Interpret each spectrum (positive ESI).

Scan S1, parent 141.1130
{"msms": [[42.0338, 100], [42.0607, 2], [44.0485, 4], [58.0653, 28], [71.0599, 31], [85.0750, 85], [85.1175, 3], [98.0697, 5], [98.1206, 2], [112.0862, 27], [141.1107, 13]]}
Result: C6H12N4, seen as [M+H]+. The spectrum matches Methenamine, C1N2CN3CN1CN(C2)C3 (MSI level 2). Observed at 45.5 min.
Fragment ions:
112.0862: C5H10N3+ loss of CH3N
85.0750: C4H9N2+ loss of C2H4N2
71.0599: C3H7N2+ loss of C3H6N2
58.0653: C3H8N+ loss of C3H5N3
44.0485: C2H6N+ loss of C4H7N3
42.0338: C2H4N+ loss of C4H9N3

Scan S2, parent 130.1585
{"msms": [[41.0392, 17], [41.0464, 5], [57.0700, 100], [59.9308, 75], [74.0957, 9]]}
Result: Composition C8H20N+; not identified further. Likely class: Organonitrogen compounds. Observed at 45.6 min.
Fragment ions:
74.0957: C4H12N+ loss of C4H8
57.0700: C4H9+ loss of C4H11N
41.0392: C3H5+ loss of C5H15N

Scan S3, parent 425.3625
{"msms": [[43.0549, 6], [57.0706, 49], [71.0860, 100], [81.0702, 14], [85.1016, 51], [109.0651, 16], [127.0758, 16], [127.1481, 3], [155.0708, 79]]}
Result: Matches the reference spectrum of DINCH. Formula C26H48O4, ion [M+H]+, structure CC(C)CCCCCCOC(=O)C1CCCCC1C(=O)OCCCCCCC(C)C. Observed at 45.8 min.
Fragment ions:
155.0708: C8H11O3+
127.1481: C9H19+ from *CCCCCCC(C)C
127.0758: C7H11O2+
109.0651: C7H9O+
85.1016: C6H13+ from *CCCC(C)C
81.0702: C6H9+
71.0860: C5H11+ from *CCC(C)C
57.0706: C4H9+ from *CC(C)C

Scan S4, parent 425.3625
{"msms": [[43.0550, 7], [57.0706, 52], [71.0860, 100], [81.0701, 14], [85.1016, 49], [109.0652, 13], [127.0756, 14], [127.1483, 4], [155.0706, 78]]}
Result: DINCH, C26H48O4, [M+H]+, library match (level 2). SMILES O=C(OCCCCCCC(C)C)C1CCCCC1C(=O)OCCCCCCC(C)C. Observed at 45.8 min.
Fragment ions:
155.0706: C8H11O3+
127.1483: C9H19+ from *CCCCCCC(C)C
127.0756: C7H11O2+
109.0652: C7H9O+
85.1016: C6H13+ from *CCCC(C)C
81.0701: C6H9+
71.0860: C5H11+ from *CCC(C)C
57.0706: C4H9+ from *CC(C)C

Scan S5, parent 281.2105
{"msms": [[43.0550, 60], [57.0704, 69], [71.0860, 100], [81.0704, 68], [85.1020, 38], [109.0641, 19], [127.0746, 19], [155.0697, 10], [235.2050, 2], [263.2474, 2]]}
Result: Composition C17H29O3+; not identified further. Observed at 45.9 min.
Fragment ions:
155.0697: C8H11O3+
127.0746: C7H11O2+
109.0641: C7H9O+
85.1020: C6H13+
81.0704: C6H9+
71.0860: C5H11+
57.0704: C4H9+
43.0550: C3H7+

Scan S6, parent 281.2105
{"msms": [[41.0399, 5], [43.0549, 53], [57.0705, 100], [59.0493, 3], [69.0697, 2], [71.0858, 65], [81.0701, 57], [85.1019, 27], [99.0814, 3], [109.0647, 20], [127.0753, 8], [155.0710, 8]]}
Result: Composition C17H29O3+; not identified further. Observed at 45.9 min.
Fragment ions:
155.0710: C8H11O3+
127.0753: C7H11O2+
109.0647: C7H9O+
85.1019: C6H13+
81.0701: C6H9+
71.0858: C5H11+
57.0705: C4H9+
43.0549: C3H7+

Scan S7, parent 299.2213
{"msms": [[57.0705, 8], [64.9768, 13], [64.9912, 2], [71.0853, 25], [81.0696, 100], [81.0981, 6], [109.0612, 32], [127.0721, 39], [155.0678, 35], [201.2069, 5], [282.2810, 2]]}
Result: Composition C17H31O4+; not identified further. Another ion of the same compound would help confirm this. Observed at 45.9 min.
Fragment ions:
81.0696: C6H9+
71.0853: C5H11+
57.0705: C4H9+

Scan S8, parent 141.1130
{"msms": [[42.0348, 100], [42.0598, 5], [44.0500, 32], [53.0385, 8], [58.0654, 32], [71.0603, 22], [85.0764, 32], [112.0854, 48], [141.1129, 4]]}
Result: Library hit: Methenamine; C6H12N4; [M+H]+; C1N2CN3CN1CN(C2)C3. Observed at 46.0 min.
Fragment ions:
141.1129: precursor
85.0764: C4H9N2+ loss of C2H4N2
71.0603: C3H7N2+ loss of C3H6N2
58.0654: C3H8N+ loss of C3H5N3
44.0500: C2H6N+ loss of C4H7N3
42.0348: C2H4N+ loss of C4H9N3

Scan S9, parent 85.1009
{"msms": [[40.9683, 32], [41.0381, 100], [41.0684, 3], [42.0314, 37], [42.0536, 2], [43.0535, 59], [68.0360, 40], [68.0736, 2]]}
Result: Composition C6H13+; not identified further. Observed at 46.1 min.
Fragment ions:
43.0535: C3H7+ loss of C3H6
41.0381: C3H5+ loss of C3H8

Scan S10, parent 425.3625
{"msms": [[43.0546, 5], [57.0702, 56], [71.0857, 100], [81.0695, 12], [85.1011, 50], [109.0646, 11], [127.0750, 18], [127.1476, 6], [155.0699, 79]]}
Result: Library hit: DINCH; C26H48O4; [M+H]+; CC(C)CCCCCCOC(=O)C1CCCCC1C(=O)OCCCCCCC(C)C. Observed at 46.3 min.
Fragment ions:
155.0699: C8H11O3+
127.1476: C9H19+ from *CCCCCCC(C)C
127.0750: C7H11O2+
109.0646: C7H9O+
85.1011: C6H13+ from *CCCC(C)C
81.0695: C6H9+
71.0857: C5H11+ from *CCC(C)C
57.0702: C4H9+ from *CC(C)C

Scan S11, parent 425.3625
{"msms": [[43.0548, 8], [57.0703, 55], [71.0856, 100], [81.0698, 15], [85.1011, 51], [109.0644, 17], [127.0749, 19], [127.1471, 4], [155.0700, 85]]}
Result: DINCH, C26H48O4, [M+H]+, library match (level 2). SMILES CC(C)CCCCCCOC(=O)C1CCCCC1C(=O)OCCCCCCC(C)C. Observed at 46.4 min.
Fragment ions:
155.0700: C8H11O3+
127.1471: C9H19+ from *CCCCCCC(C)C
127.0749: C7H11O2+
109.0644: C7H9O+
85.1011: C6H13+ from *CCCC(C)C
81.0698: C6H9+
71.0856: C5H11+ from *CCC(C)C
57.0703: C4H9+ from *CC(C)C

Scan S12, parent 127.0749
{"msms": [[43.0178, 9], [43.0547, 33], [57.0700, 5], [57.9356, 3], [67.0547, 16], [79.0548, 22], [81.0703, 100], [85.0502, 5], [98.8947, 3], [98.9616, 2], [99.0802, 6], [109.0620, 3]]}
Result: Composition C7H11O2+; not identified further. Observed at 46.4 min.
Fragment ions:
99.0802: C6H11O+ loss of CO
81.0703: C6H9+ loss of CH2O2
79.0548: C6H7+ loss of CH4O2
67.0547: C5H7+ loss of C2H4O2
57.0700: C4H9+ loss of C3H2O2
43.0547: C3H7+ loss of C4H4O2
43.0178: C2H3O+ loss of C5H8O

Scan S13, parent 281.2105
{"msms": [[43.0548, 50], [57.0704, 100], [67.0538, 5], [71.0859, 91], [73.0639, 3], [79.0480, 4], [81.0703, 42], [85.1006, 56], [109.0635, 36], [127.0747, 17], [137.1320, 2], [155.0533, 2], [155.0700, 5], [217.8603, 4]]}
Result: Composition C17H29O3+; not identified further. Observed at 46.4 min.
Fragment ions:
155.0700: C8H11O3+
127.0747: C7H11O2+
85.1006: C6H13+
81.0703: C6H9+
71.0859: C5H11+
67.0538: C5H7+
57.0704: C4H9+
43.0548: C3H7+

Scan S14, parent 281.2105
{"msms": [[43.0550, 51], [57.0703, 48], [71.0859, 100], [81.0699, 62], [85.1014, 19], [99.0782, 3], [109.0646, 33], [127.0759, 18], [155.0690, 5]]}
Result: Composition C17H29O3+; not identified further. Observed at 46.5 min.
Fragment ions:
127.0759: C7H11O2+
109.0646: C7H9O+
85.1014: C6H13+
81.0699: C6H9+
71.0859: C5H11+
57.0703: C4H9+
43.0550: C3H7+

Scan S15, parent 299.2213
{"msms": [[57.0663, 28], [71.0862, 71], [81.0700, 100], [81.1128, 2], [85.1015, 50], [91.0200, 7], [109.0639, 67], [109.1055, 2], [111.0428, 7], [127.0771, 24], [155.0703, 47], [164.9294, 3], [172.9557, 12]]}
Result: Likely formula C17H30O4 ([M+H]+, ion C17H31O4+). Observed at 46.5 min.
Fragment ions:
155.0703: C8H11O3+
109.0639: C7H9O+
85.1015: C6H13+
81.0700: C6H9+
71.0862: C5H11+
Chance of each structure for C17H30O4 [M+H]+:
2-(7-methyloctoxycarbonyl)cyclohexane-1-carboxylic acid, CC(C)CCCCCCOC(=O)C1CCCCC1C(=O)O (in silico) (0.07)
Mono-isononyl-cyclohexane-1,2-dicarboxylate, CCCCC(C)CCCOC(=O)C1CCCCC1C(=O)O (0.05)
something else (0.88)

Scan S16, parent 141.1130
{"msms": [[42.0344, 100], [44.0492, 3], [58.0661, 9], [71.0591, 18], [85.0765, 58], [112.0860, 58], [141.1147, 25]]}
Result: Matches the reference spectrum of Methenamine. Formula C6H12N4, ion [M+H]+, structure C1N2CN3CN1CN(C2)C3. Belongs to Triazinanes. Observed at 46.5 min.
Fragment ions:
141.1147: precursor
112.0860: C5H10N3+ loss of CH3N
85.0765: C4H9N2+ loss of C2H4N2
58.0661: C3H8N+ loss of C3H5N3
44.0492: C2H6N+ loss of C4H7N3
42.0344: C2H4N+ loss of C4H9N3

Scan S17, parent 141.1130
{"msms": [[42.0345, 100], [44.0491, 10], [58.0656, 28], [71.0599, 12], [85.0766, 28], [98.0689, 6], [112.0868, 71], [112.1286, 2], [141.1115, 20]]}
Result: Putatively Methenamine (C6H12N4, [M+H]+): C1N2CN3CN1CN(C2)C3. (Organoheterocyclic compounds / Triazinanes). Observed at 46.6 min.
Fragment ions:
112.0868: C5H10N3+ loss of CH3N
85.0766: C4H9N2+ loss of C2H4N2
71.0599: C3H7N2+ loss of C3H6N2
58.0656: C3H8N+ loss of C3H5N3
44.0491: C2H6N+ loss of C4H7N3
42.0345: C2H4N+ loss of C4H9N3

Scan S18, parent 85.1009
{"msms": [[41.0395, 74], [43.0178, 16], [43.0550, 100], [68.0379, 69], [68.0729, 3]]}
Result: Composition C6H13+; not identified further. Observed at 46.7 min.
Fragment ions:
43.0550: C3H7+ loss of C3H6
41.0395: C3H5+ loss of C3H8

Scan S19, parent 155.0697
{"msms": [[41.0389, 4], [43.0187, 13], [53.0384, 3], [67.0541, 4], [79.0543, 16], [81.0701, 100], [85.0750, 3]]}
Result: Composition C8H11O3+; not identified further. Observed at 46.8 min.
Fragment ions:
81.0701: C6H9+ loss of C2H2O3
79.0543: C6H7+ loss of C2H4O3
67.0541: C5H7+ loss of C3H4O3
43.0187: C2H3O+

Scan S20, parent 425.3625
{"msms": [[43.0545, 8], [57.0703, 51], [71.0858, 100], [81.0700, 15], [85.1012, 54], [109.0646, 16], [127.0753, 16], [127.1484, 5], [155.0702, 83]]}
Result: Level 2: DINCH | C26H48O4 | [M+H]+ | CC(C)CCCCCCOC(=O)C1CCCCC1C(=O)OCCCCCCC(C)C. Observed at 46.9 min.
Fragment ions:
155.0702: C8H11O3+
127.1484: C9H19+ from *CCCCCCC(C)C
127.0753: C7H11O2+
109.0646: C7H9O+
85.1012: C6H13+ from *CCCC(C)C
81.0700: C6H9+
71.0858: C5H11+ from *CCC(C)C
57.0703: C4H9+ from *CC(C)C

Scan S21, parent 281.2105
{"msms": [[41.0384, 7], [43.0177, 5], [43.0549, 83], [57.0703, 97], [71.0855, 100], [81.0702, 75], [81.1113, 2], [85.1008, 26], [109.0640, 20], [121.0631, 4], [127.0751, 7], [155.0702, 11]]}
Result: Composition C17H29O3+; not identified further. Observed at 47.0 min.
Fragment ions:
155.0702: C8H11O3+
127.0751: C7H11O2+
109.0640: C7H9O+
85.1008: C6H13+
81.0702: C6H9+
71.0855: C5H11+
57.0703: C4H9+
43.0549: C3H7+
43.0177: C2H3O+
41.0384: C3H5+

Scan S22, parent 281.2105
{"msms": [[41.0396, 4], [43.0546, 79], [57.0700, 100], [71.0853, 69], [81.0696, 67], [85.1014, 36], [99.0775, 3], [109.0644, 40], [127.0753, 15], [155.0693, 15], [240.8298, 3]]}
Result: Composition C17H29O3+; not identified further. Observed at 47.0 min.
Fragment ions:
155.0693: C8H11O3+
127.0753: C7H11O2+
109.0644: C7H9O+
85.1014: C6H13+
81.0696: C6H9+
71.0853: C5H11+
57.0700: C4H9+
43.0546: C3H7+
41.0396: C3H5+

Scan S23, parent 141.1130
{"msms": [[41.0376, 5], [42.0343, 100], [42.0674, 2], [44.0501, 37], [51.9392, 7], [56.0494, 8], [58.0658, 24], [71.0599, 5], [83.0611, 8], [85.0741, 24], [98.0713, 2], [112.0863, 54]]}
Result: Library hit: Methenamine; C6H12N4; [M+H]+; C1N2CN3CN1CN(C2)C3. Observed at 47.1 min.
Fragment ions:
112.0863: C5H10N3+ loss of CH3N
98.0713: C4H8N3+ loss of C2H5N
83.0611: C4H7N2+ loss of C2H6N2
71.0599: C3H7N2+ loss of C3H6N2
58.0658: C3H8N+ loss of C3H5N3
44.0501: C2H6N+ loss of C4H7N3
42.0343: C2H4N+ loss of C4H9N3

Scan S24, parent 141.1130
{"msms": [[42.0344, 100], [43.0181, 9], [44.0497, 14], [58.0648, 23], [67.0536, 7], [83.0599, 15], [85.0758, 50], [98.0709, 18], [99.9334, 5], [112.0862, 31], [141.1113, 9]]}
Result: Methenamine, C6H12N4, [M+H]+, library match (level 2). SMILES C1N2CN3CN1CN(C2)C3. (Triazinanes). Observed at 47.1 min.
Fragment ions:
112.0862: C5H10N3+ loss of CH3N
98.0709: C4H8N3+ loss of C2H5N
85.0758: C4H9N2+ loss of C2H4N2
83.0599: C4H7N2+ loss of C2H6N2
58.0648: C3H8N+ loss of C3H5N3
44.0497: C2H6N+ loss of C4H7N3
42.0344: C2H4N+ loss of C4H9N3

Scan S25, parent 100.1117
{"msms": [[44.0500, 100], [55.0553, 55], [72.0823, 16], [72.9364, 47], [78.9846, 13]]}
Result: Likely formula C6H13N ([M+H]+, ion C6H14N+). Observed at 47.2 min.
Fragment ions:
55.0553: C4H7+ loss of C2H7N
44.0500: C2H6N+ loss of C4H8
Chance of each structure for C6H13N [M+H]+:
Hexamethyleneimine, C1CCCNCC1 (0.11)
something else (0.89)

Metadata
Sample origin: Homo sapiens
Instrument: 6545 Q-TOF LC/MS
Sample: blank injection
Data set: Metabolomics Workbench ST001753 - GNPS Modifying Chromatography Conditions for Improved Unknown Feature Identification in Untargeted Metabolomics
